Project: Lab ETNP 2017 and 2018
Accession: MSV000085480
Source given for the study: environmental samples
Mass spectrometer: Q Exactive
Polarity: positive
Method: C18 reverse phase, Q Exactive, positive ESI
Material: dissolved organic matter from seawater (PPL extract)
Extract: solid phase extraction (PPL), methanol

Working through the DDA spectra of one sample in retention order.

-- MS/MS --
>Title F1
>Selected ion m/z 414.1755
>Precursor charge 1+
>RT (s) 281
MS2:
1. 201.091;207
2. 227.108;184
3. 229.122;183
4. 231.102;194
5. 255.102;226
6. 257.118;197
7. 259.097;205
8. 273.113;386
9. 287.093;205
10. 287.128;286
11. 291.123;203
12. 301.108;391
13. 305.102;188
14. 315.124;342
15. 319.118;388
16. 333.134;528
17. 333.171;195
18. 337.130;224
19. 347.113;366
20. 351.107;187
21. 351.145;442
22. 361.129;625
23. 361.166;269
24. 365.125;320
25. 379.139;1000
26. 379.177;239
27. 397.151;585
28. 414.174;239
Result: C19H28NO9+; most likely C19H24O9 as [M+NH4]+. No structure assigned. Confidence 0.96.

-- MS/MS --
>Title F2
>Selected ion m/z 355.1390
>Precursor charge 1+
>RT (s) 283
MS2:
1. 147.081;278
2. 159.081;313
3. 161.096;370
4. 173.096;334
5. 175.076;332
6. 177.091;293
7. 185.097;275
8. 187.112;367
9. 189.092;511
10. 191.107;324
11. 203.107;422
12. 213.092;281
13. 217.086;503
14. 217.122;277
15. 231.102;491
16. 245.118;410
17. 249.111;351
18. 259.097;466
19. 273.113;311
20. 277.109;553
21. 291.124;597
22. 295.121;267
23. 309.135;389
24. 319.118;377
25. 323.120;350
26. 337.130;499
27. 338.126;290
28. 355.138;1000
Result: C17H23O8+; most likely C17H22O8 as [M+H]+. No structure assigned. Confidence 0.97.

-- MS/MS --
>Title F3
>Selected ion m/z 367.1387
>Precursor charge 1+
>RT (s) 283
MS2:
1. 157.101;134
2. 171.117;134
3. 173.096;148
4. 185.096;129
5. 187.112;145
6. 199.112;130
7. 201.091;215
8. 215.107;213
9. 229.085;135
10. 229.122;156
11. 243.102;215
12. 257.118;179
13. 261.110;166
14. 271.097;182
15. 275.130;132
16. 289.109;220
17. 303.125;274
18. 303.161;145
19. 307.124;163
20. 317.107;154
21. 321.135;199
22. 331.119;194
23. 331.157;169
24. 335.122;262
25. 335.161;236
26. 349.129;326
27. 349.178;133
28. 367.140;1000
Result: C18H23O8+; most likely C18H22O8 as [M+H]+. No structure assigned. Confidence 0.94.

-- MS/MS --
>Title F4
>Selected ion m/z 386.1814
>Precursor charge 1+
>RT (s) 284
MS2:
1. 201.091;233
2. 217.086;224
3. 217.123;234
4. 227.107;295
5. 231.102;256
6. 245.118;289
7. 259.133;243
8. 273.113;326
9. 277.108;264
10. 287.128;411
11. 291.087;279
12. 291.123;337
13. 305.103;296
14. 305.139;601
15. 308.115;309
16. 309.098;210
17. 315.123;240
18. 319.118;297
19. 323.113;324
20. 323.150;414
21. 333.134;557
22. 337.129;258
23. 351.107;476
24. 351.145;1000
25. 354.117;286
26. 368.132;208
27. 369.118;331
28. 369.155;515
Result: C18H28NO8+; most likely C18H24O8 as [M+NH4]+. No structure assigned. Confidence 0.96.

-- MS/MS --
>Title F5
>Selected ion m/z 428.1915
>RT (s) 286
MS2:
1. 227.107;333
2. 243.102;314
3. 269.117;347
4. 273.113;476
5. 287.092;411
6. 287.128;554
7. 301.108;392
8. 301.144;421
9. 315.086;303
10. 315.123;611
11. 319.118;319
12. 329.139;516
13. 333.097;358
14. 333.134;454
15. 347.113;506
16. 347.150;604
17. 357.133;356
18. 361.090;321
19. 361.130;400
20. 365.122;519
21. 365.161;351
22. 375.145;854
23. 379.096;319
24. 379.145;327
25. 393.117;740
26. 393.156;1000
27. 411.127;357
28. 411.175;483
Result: No confident match or formula.

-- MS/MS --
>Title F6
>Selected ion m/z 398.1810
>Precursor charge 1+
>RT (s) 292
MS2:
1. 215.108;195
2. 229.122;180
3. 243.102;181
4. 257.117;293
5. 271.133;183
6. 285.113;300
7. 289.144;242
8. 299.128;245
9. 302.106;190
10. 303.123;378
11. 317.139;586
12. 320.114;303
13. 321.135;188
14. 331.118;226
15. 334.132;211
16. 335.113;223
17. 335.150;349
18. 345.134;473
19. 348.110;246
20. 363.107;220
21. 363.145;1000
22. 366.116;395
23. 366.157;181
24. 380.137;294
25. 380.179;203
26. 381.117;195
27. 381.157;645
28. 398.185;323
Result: Ion formula C19H28NO8+; adduct and structure open. Confidence 1.00.

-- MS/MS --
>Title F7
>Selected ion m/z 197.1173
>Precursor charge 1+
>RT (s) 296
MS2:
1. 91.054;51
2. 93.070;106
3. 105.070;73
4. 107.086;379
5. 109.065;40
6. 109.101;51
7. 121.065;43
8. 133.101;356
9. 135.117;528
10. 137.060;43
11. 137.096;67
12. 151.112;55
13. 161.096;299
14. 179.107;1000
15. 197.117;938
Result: [M+H]+, C11H16O3, CC1(C)CC(O)CC2(C)OC(=O)C=C12, Loliolide [level 2]

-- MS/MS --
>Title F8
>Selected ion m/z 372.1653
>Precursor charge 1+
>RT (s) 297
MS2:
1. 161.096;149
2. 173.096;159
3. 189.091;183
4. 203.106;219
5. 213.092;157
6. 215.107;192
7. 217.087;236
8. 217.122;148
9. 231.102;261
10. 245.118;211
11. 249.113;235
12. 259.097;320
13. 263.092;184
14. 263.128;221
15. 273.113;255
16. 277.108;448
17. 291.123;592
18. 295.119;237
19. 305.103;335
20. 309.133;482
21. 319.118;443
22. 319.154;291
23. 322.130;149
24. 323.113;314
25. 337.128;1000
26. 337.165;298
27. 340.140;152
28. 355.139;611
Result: C17H26NO8+; most likely C17H22O8 as [M+NH4]+. No structure assigned. Confidence 0.98.
